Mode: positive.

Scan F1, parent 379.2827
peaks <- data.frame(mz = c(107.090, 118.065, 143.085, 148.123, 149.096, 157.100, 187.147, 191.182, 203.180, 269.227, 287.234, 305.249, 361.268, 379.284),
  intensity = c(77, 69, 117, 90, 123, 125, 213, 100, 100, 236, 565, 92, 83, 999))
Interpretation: Composition C23H39O4+; not identified further. (p = 0.97). Elutes at 587 s.
Assigned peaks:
143.085 C11H11+
149.096 C10H13O+
157.100 C12H13+
187.147 C14H19+
269.227 C20H29+
287.234 C20H31O+ (loss of C3H8O3)
379.284 precursor

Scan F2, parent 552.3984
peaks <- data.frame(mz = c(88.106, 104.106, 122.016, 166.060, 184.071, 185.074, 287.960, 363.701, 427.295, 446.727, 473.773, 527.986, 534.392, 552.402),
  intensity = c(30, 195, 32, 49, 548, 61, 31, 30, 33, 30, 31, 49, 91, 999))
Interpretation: Fragments are those of a lysophosphatidylcholine. Mass fits LPC 20:0, C28H58NO7P, as [M+H]+. The spectrum gives chain length, not branching or attachment site. Elutes at 603 s.
Assigned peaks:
104.106 C5H14NO+
166.060 C5H13NO3P+
184.071 C5H15NO4P+
534.392 C28H57NO6P+ (loss of H2O)
552.402 precursor

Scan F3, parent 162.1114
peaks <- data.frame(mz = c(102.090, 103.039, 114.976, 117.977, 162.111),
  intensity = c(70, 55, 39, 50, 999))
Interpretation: Composition C7H16NO3+; not identified further. (p = 0.95). Elutes at 656 s.
Assigned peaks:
102.090 C5H12NO+ (loss of C2H4O2)
103.039 C4H7O3+ (loss of C3H9N)
162.111 precursor

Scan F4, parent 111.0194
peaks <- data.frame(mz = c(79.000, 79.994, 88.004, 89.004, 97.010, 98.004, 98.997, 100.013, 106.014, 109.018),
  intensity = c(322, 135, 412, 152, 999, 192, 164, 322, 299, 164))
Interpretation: Unassigned. Elutes at 700 s.

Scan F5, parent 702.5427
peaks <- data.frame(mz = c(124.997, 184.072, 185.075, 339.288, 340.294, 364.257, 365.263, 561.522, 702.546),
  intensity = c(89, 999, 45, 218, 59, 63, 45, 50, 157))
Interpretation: Composition C39H77NO7P+; not identified further. Class: Glycerophospholipids. (p = 0.96). Elutes at 703 s.
Assigned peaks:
184.072 C5H15NO4P+
339.288 C21H39O3+
364.257 C18H39NO4P+
561.522 C37H69O3+
702.546 precursor

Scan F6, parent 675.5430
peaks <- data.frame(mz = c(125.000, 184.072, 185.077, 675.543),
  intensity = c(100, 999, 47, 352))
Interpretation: [M+H]+ of SM 32:1;O2, C37H75N2O6P (rule-based lipid annotation). Elutes at 707 s.
Assigned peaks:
125.000 C2H6O4P+
184.072 C5H15NO4P+
675.543 precursor

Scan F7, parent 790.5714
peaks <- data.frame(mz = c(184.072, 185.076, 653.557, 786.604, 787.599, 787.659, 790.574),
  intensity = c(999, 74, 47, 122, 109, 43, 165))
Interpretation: ether phosphatidylcholine; PC O-38:7; C46H80NO7P; [M+H]+. Only the total of carbons and double bonds is known. Elutes at 722 s.
Assigned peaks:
184.072 C5H15NO4P+
653.557 C40H78O4P+
790.574 precursor

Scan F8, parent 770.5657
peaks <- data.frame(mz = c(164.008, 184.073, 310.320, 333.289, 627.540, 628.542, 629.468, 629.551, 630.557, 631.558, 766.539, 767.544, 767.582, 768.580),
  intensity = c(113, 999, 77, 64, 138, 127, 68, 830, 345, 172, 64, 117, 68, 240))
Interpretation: Composition C43H81NO8P+; not identified further. Class: Glycerophospholipids. (p = 0.97). Elutes at 729 s.
Assigned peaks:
627.540 C38H76O4P+
628.542 C37H75NO4P+
629.551 C41H73O4+

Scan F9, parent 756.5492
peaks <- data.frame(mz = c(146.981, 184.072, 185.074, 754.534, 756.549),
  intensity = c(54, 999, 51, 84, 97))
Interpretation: C42H79NO8P+; most likely C42H78NO8P as [M+H]+. No structure assigned. Class: Glycerophospholipids. (p = 0.97). Elutes at 731 s.
Assigned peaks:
184.072 C5H15NO4P+
756.549 precursor

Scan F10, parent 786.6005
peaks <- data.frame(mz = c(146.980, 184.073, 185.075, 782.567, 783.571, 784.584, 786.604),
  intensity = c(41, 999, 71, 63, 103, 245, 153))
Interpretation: Composition C44H85NO8P+; not identified further. (p = 1.00). Elutes at 750 s.
Assigned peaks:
184.073 C5H15NO4P+
786.604 precursor

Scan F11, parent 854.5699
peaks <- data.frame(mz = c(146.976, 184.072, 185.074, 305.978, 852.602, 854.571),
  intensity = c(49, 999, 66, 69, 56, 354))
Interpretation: [M+H]+ of PC 42:10, C50H80NO8P. (p = 0.95). Elutes at 755 s.
Assigned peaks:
184.072 C5H15NO4P+
854.571 precursor

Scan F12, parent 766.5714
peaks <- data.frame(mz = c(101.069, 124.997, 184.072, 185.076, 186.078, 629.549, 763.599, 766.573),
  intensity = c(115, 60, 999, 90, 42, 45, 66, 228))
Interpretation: [M+H]+ of PC O-36:5, C44H80NO7P (rule-based lipid annotation). Only the total of carbons and double bonds is known. Elutes at 758 s.
Assigned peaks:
184.072 C5H15NO4P+
629.549 C41H73O4+
766.573 precursor

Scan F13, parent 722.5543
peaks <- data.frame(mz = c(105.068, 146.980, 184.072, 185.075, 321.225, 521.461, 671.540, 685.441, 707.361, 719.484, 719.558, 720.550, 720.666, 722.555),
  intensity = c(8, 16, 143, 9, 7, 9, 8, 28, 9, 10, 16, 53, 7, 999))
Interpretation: Unknown. Elutes at 770 s.

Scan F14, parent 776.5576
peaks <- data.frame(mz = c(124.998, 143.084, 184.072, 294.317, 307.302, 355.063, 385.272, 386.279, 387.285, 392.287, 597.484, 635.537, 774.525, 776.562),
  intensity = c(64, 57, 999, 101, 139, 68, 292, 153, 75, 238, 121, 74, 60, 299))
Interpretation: Composition C45H79NO7P+; not identified further. Class: Glycerophospholipids. (p = 1.00). Elutes at 787 s.
Assigned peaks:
143.084 C11H11+
184.072 C5H15NO4P+
385.272 C25H37O3+
386.279 C21H41NO3P+
392.287 C20H43NO4P+
635.537 C43H71O3+
776.562 precursor

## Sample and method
Organism or sample type: Mus musculus
Mass spectrometer: maXis
Sample: health: autism spectrum disorder model
Title: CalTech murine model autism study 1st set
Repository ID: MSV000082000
